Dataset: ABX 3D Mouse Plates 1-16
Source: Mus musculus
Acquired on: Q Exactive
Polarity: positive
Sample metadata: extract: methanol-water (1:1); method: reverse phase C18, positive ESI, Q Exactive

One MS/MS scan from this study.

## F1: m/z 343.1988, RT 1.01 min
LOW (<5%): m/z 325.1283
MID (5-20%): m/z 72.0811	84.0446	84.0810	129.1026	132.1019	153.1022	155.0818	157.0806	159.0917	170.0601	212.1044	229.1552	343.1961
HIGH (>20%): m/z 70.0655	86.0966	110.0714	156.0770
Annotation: C15H27N4O5+; most likely C15H26N4O5 as [M+H]+. No structure assigned.
Assigned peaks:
70.0655 C4H8N+
72.0811 C4H10N+
84.0446 C4H6NO+
84.0810 C5H10N+
86.0966 C5H12N+
110.0714 C5H8N3+
129.1026 C6H13N2O+
132.1019 C6H14NO2+
153.1022 C8H13N2O+
155.0818 C7H11N2O2+
156.0770 C6H10N3O2+
159.0917 C10H11N2+
170.0601 C11H8NO+
229.1552 C11H21N2O3+
343.1961 precursor
